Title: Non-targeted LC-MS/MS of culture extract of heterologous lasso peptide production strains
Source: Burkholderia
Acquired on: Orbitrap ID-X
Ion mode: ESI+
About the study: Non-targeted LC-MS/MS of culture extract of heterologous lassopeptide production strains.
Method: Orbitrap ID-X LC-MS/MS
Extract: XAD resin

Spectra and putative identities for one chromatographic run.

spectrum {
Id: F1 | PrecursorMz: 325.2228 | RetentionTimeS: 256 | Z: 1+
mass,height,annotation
59.0494,1000,C3H7O+
70.0654,25,
87.0446,44,C4H7O2+
89.0602,545,C4H9O2+
98.0607,34,
101.0602,24,
103.0760,79,C5H11O2+
133.0868,165,
147.1026,25,
243.1445,25,
}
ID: Likely formula C15H32O7 ([M+H]+, ion C15H33O7+). Class: Organooxygen compounds.
Possible structures for C15H32O7 [M+H]+ (probability): 0.06 OCCCOCCCOCCCOCCOCCOCCO (in silico); 0.05 CCOCCOCCOCCOCCOCCOCCOC; 0.03 COCCOCCCOCCOCCOCCOCCOC (in silico); 0.86 not listed

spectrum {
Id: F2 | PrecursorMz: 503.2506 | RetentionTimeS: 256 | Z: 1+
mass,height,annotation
70.0651,27,
72.0807,30,
84.0443,24,
84.0807,1000,C5H10N+
86.0964,682,C5H12N+
103.1229,280,C5H15N2+
129.1023,60,C6H13N2O+
137.0235,46,C7H5O3+
162.0762,34,
163.1080,25,
220.0972,308,C12H14NO3+
231.2185,85,C11H27N4O+
265.1188,31,
311.6887,28,
312.1908,22,
367.2348,194,C18H31N4O4+
401.1353,74,C20H21N2O7+
503.2505,131,C25H35N4O7+ (precursor)
}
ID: Likely formula C25H34N4O7 ([M+H]+, ion C25H35N4O7+). Class: Benzene and substituted derivatives.
Possible structures for C25H34N4O7 [M+H]+ (probability): 0.12 NCCCCCNC(=O)C(CCCCNC(=O)c1cccc(O)c1O)NC(=O)c1cccc(O)c1O (in silico); 0.08 CNCCCCNC(=O)C(CCCCNC(=O)c1cccc(O)c1O)NC(=O)c1cccc(O)c1O (in silico); 0.80 not listed

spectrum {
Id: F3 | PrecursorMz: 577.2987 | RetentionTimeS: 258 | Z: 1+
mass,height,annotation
86.0601,410,C4H8NO+
86.0964,66,C5H12N+
101.0710,34,
110.0713,24,
120.0808,752,C8H10N+
131.0816,22,
132.1020,32,
143.0816,318,C6H11N2O2+
171.0766,1000,C7H11N2O3+
177.1025,179,C10H13N2O+
187.1079,20,
188.1032,181,C7H14N3O3+
203.1181,25,
205.0975,54,C11H13N2O2+
233.1655,21,
279.1709,384,C15H23N2O3+
290.1505,115,C15H20N3O3+
299.1357,50,C12H19N4O5+
318.1452,519,C16H20N3O4+
336.1552,62,C16H22N3O5+
336.1935,30,
375.1668,25,
403.2345,36,
418.2089,95,C20H28N5O5+
431.2292,23,
446.2035,116,C21H28N5O6+
449.2396,859,C22H33N4O6+
}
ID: Likely formula C27H40N6O8 ([M+H]+, ion C27H41N6O8+). Class: Carboxylic acids and derivatives.

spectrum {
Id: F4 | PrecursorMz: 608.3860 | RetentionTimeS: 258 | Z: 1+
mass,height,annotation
84.0808,70,
86.0600,27,
86.0964,49,
87.0441,151,C4H7O2+
89.0597,1000,C4H9O2+
89.1074,26,
98.0602,22,
110.0712,51,
120.0806,30,
122.0714,24,
131.0706,39,
133.0861,569,
137.0239,22,
175.0967,31,
177.1126,141,C8H17O4+
221.1395,30,
231.1130,22,
283.1763,24,
591.3602,24,
}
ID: The ion is C26H58NO14+. Class: Organooxygen compounds.

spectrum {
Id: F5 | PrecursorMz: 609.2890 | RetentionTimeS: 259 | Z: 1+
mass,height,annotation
86.0964,463,C5H12N+
88.0394,39,
113.0710,58,C5H9N2O+
127.0503,50,C5H7N2O2+
131.0816,53,C5H11N2O2+
141.0660,65,C6H9N2O2+
145.0609,132,C5H9N2O3+
159.0765,66,C6H11N2O3+
166.0865,42,C9H12NO2+
169.1338,55,C9H17N2O+
170.0926,38,
173.0560,222,C6H9N2O4+
185.0560,58,C7H9N2O4+
187.1443,152,C9H19N2O2+
198.0876,118,C8H12N3O3+
212.0670,55,C8H10N3O4+
215.1394,41,C10H19N2O3+
216.0983,39,
226.1555,62,C11H20N3O2+
230.0776,283,C8H12N3O5+
267.1092,103,C11H15N4O4+
279.1710,200,C15H23N2O3+
283.1771,43,C13H23N4O3+
285.1200,220,C11H17N4O5+
287.0993,58,C10H15N4O6+
295.1043,266,C12H15N4O5+
298.1404,44,C13H20N3O5+
303.1305,118,C11H19N4O6+
313.1148,1000,C12H17N4O6+
331.1253,511,C12H19N4O7+
380.1940,61,C17H26N5O5+
381.1778,52,C17H25N4O6+
398.2042,213,C17H28N5O6+
416.2144,64,C17H30N5O7+
426.1990,406,C18H28N5O7+
444.2092,102,C18H30N5O8+
}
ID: Likely formula C27H40N6O10 ([M+H]+, ion C27H41N6O10+). Class: Polypeptides.

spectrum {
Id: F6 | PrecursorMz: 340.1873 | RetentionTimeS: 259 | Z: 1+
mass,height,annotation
68.0494,30,
70.0650,135,C4H8N+
71.0492,26,
72.0806,96,C4H10N+
81.0699,25,
83.0604,33,
84.0806,344,C5H10N+
86.0600,31,
86.0962,190,C5H12N+
87.0440,90,C4H7O2+
88.0393,38,
88.0472,27,
89.0595,77,C4H9O2+
95.0489,22,
98.0599,102,C5H8NO+
98.0962,106,C6H12N+
99.0551,162,C4H7N2O+
101.0595,110,C5H9O2+
110.0962,59,C7H12N+
111.0552,130,C5H7N2O+
115.0755,24,
116.0705,257,C5H10NO2+
127.0502,37,
139.0501,27,
140.1434,1000,C9H18N+
141.1022,52,C7H13N2O+
152.0706,39,
157.0610,29,
196.1451,29,
197.1650,260,C11H21N2O+
224.1399,291,C11H18N3O2+
225.1605,159,C12H21N2O2+
227.1395,334,C11H19N2O3+
270.1456,250,C12H20N3O4+ (loss of C4H6O)
}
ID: Tentative composition C16H26N3O5+.

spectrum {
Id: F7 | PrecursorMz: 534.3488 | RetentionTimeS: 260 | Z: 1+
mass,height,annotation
86.0966,109,
87.0442,162,C4H7O2+
89.0598,1000,C4H9O2+
103.0755,25,
116.0708,77,
131.0704,37,
133.0861,520,
147.1017,38,
175.0968,25,
177.1124,111,C8H17O4+
183.1497,38,
211.1444,37,
213.1236,777,
221.1385,33,
326.2072,57,
371.2273,23,
415.2530,27,
517.3187,25,
}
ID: Likely formula C23H48O12 ([M+NH4]+, ion C23H52NO12+). Class: Organooxygen compounds.
Possible structures for C23H48O12 [M+NH4]+ (probability): 0.30 CC(O)COCCOCCOCCOCCOCCOCCOCCOCCOCCOCCO; 0.28 COCCOCCOCCOCCOCCOCCOCCOCCOCCOCCOCCO; 0.12 OCCCOCCOCCOCCOCCOCCOCCOCCOCCOCCOCCO; 0.03 CC(CO)OCCOCCOCCOCCOCCOCCOCCOCCOCCOCCO (in silico); 0.27 not listed

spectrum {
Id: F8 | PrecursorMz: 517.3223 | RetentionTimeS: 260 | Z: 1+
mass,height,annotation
70.0650,56,
72.0807,152,
84.0807,81,
86.0600,31,
86.0963,55,
87.0440,181,C4H7O2+
89.0596,1000,C4H9O2+
89.1072,22,
98.0599,28,
116.0707,22,
131.0704,29,
133.0860,486,
137.0233,27,
144.0656,21,
147.1016,21,
159.0921,33,
162.0762,36,
163.1082,40,
175.0970,20,
177.1125,73,C8H17O4+
}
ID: The ion is C23H49O12+. Class: Organooxygen compounds.

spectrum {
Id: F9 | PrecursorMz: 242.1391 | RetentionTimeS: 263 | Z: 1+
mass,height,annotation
55.0543,129,C4H7+
56.0496,20,
57.0336,50,C3H5O+
69.0336,36,
70.0652,74,C4H8N+
71.0492,139,C4H7O+
81.0336,72,C5H5O+
81.0700,59,C6H9+
83.0856,27,
98.0601,1000,C5H8NO+
98.0965,61,C6H12N+
99.0442,378,C5H7O2+
99.0806,214,C6H11O+
108.0809,82,C7H10N+
109.0649,33,
111.0806,47,C7H11O+
122.0966,40,C8H12N+
126.0915,516,C7H12NO+
127.0755,65,C7H11O2+
136.1123,41,C9H14N+
144.1022,53,C7H14NO2+ (loss of C5H6O2)
150.0916,157,C9H12NO+ (loss of C3H8O3)
150.1281,36,
164.1074,22,
178.1231,231,C11H16NO+ (loss of CH2O2 + H2O)
206.1181,74,C12H16NO2+ (loss of 2 H2O)
224.1288,92,C12H18NO3+ (loss of H2O)
242.1393,215,C12H20NO4+ (precursor)
}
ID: The ion is C12H20NO4+.

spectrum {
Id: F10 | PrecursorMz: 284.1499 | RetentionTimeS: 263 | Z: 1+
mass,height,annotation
56.0496,23,
57.0336,39,
69.0336,38,
70.0652,26,
71.0492,171,C4H7O+
81.0335,79,C5H5O+
81.0699,55,C6H9+
83.0856,37,
97.0648,26,
98.0601,267,C5H8NO+
98.0965,64,C6H12N+
99.0441,1000,C5H7O2+
99.0804,55,C6H11O+
108.0808,54,C7H10N+
109.0649,55,C7H9O+
122.0965,75,C8H12N+
126.0914,905,C7H12NO+
127.0754,47,C7H11O2+
144.1020,339,C7H14NO2+
150.0915,128,C9H12NO+
150.1279,126,C10H16N+
178.1229,282,C11H16NO+
206.1178,84,C12H16NO2+ (loss of C2H6O3)
224.1285,139,C12H18NO3+ (loss of C2H4O2)
242.1389,54,C12H20NO4+ (loss of C2H2O)
284.1500,40,C14H22NO5+ (precursor)
}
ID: The ion is C14H22NO5+.

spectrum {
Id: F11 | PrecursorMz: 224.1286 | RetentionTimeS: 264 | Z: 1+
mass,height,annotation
53.0386,546,C4H5+
55.0543,304,C4H7+
56.0495,81,C3H6N+
57.0335,99,C3H5O+
68.0495,37,
69.0335,96,C4H5O+
70.0651,59,C4H8N+
71.0492,329,C4H7O+
79.0542,69,C6H7+
81.0335,421,C5H5O+
81.0699,179,C6H9+
83.0492,44,C5H7O+
83.0856,77,C6H11+
93.0699,36,
94.0652,32,
96.0444,49,C5H6NO+
96.0808,38,
98.0601,347,C5H8NO+
98.0965,151,C6H12N+
99.0441,688,C5H7O2+
99.0806,56,C6H11O+
108.0809,219,C7H10N+
109.0649,70,C7H9O+
111.0805,96,C7H11O+
122.0966,129,C8H12N+
124.0760,31,
126.0915,1000,C7H12NO+ (loss of C5H6O2)
127.0756,58,C7H11O2+ (loss of C5H7NO)
136.1123,65,C9H14N+ (loss of C3H4O3)
144.1021,70,C7H14NO2+ (loss of C5H4O)
150.0916,322,C9H12NO+ (loss of C3H6O2)
150.1281,105,C10H16N+ (loss of C2H2O3)
164.1073,30,
178.1231,273,C11H16NO+ (loss of CH2O2)
206.1181,79,C12H16NO2+ (loss of H2O)
224.1289,146,C12H18NO3+ (precursor)
}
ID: The ion is C12H18NO3+.

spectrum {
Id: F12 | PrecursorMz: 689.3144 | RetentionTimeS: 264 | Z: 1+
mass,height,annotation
86.0964,48,C5H12N+
88.0393,114,C3H6NO2+
91.0543,21,
116.0706,264,C5H10NO2+
119.0492,21,
136.0758,637,C8H10NO+
141.0659,29,
159.0765,64,C6H11N2O3+
187.0714,33,
197.1286,406,C10H17N2O2+
207.1133,33,
225.1238,299,C11H17N2O3+
279.1346,181,
294.1455,24,
312.1564,38,
340.1506,1000,C15H22N3O6+
365.1823,47,
366.1662,35,
383.1932,374,C17H27N4O6+
411.1880,981,
458.1925,25,
546.2554,83,C26H36N5O8+
574.2507,78,C27H36N5O9+
}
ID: Likely formula C32H44N6O11 ([M+H]+, ion C32H45N6O11+). Class: Polypeptides.

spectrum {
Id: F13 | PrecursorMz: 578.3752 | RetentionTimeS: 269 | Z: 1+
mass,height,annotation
84.0808,35,
86.0600,30,
86.0964,26,
87.0440,210,C4H7O2+
88.0474,32,
89.0596,1000,C4H9O2+
89.1073,35,
90.0631,184,
98.0600,55,
103.0751,24,
116.0704,20,
131.0703,37,
133.0860,457,
134.0894,155,
175.0971,30,
177.1127,85,C8H17O4+
178.1160,44,
208.1332,22,
213.1242,67,
221.1389,22,
252.1604,28,
}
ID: Likely formula C25H52O13 ([M+NH4]+, ion C25H56NO13+). Class: Organooxygen compounds.
Possible structures for C25H52O13 [M+NH4]+ (probability): 0.30 COCCOCCOCCOCCOCCOCCOCCOCCOCCOCCOCCOCCO; 0.13 CC(O)COCCOCCOCCOCCOCCOCCOCCOCCOCCOCCOCCO; 0.04 OCCCOCCOCCOCCOCCOCCOCCOCCOCCOCCOCCOCCO (in silico); 0.53 not listed

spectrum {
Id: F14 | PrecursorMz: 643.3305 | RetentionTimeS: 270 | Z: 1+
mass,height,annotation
84.0438,39,
84.0805,180,C5H10N+
86.0598,81,C4H8NO+
86.0961,259,C5H12N+
89.1072,45,C4H13N2+
98.0599,51,C5H8NO+
102.0550,56,C4H8NO2+
110.0710,43,C5H8N3+
115.0867,59,C5H11N2O+
116.0703,91,C5H10NO2+
120.0803,56,C8H10N+
122.0707,84,C6H8N3+
127.0862,87,C6H11N2O+
129.1018,52,C6H13N2O+
150.0544,47,C8H8NO2+
155.0812,319,C7H11N2O2+
185.1647,34,
197.1288,40,C10H17N2O2+
215.1398,58,C10H19N2O3+
217.0822,42,C8H13N2O5+
243.1339,55,C11H19N2O4+
245.0765,70,C9H13N2O6+
247.1281,68,C10H19N2O5+
253.1110,37,
256.1294,138,C11H18N3O4+
284.1246,1000,C12H18N3O5+
300.1554,72,C13H22N3O5+
328.1503,56,C14H22N3O6+
353.1447,39,
353.2187,43,
369.2134,297,
397.2090,403,C18H29N4O6+
415.1836,120,C17H27N4O8+
468.2845,69,
496.2769,117,
643.3329,161,C28H47N6O11+ (precursor)
}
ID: Likely formula C28H46N6O11 ([M+H]+, ion C28H47N6O11+). Class: Polypeptides.

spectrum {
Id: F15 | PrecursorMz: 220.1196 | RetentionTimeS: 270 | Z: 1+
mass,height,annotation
69.0699,304,C5H9+
125.0459,43,C4H5N4O+ (loss of C6H9N)
152.0568,1000,C5H6N5O+ (loss of C5H8)
164.0568,140,C6H6N5O+ (loss of C4H8)
220.1199,30,C10H14N5O+ (precursor)
}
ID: The ion is C10H14N5O+.

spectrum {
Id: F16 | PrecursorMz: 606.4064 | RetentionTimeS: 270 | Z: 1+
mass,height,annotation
84.0813,50,
86.0606,26,
86.0970,65,
87.0446,156,C4H7O2+
89.0602,1000,C4H9O2+
89.1078,22,
120.0815,33,
131.0712,53,C6H11O3+
133.0869,608,
175.0983,28,
177.1137,120,
221.1409,42,
283.1776,21,
327.2040,21,
415.2593,22,
561.3552,35,
606.4135,63,C27H60NO13+ (precursor)
}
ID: Likely formula C27H56O13 ([M+NH4]+, ion C27H60NO13+). Class: Organooxygen compounds.

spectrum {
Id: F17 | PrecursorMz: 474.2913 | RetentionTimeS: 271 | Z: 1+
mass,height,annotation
70.0651,28,
72.0808,21,
86.0965,20,
87.0440,362,C4H7O2+
89.0597,245,C4H9O2+
103.0390,1000,C4H7O3+
103.0753,34,
117.0547,25,
131.0705,34,
133.0861,141,
147.0654,68,C6H11O4+
163.0969,26,
177.1126,22,
207.1234,24,
235.1185,28,
}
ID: Likely formula C20H40O11 ([M+NH4]+, ion C20H44NO11+).
Possible structures for C20H40O11 [M+NH4]+ (probability): 0.19 CCOC(=O)COCCOCCOCCOCCOCCOCCOCCOCCO (in silico); 0.81 not listed

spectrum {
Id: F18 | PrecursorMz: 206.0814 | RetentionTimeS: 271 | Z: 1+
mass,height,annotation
91.0543,35,C7H7+
115.0544,50,C9H7+ (loss of C2H5NO3)
117.0574,57,
117.0698,21,C9H9+ (loss of C2H3NO3)
118.0652,1000,C8H8N+ (piece *c1c[nH]c2ccccc12)
130.0652,688,C9H8N+ indolylmethyl (quinolinium)
131.0731,91,
132.0809,248,C9H10N+ (piece *Cc1c[nH]c2ccccc12)
142.0653,78,C10H8N+ (loss of CH2O2 + H2O)
143.0733,38,
144.0810,140,C10H10N+ (loss of CH2O3)
146.0602,308,C9H8NO+ (loss of C2H4O2)
160.0760,267,C10H10NO+ (loss of CH2O2)
170.0604,249,C11H8NO+ (loss of 2 H2O)
188.0710,193,C11H10NO2+ (loss of H2O)
206.0816,69,C11H12NO3+ (precursor)
}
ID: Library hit: Indolelactic acid; C11H11NO3; [M+H]+; O=C(O)C(O)Cc1c[nH]c2ccccc12. Stereochemistry is not determined. Belongs to Organoheterocyclic compounds / Indoles and derivatives.
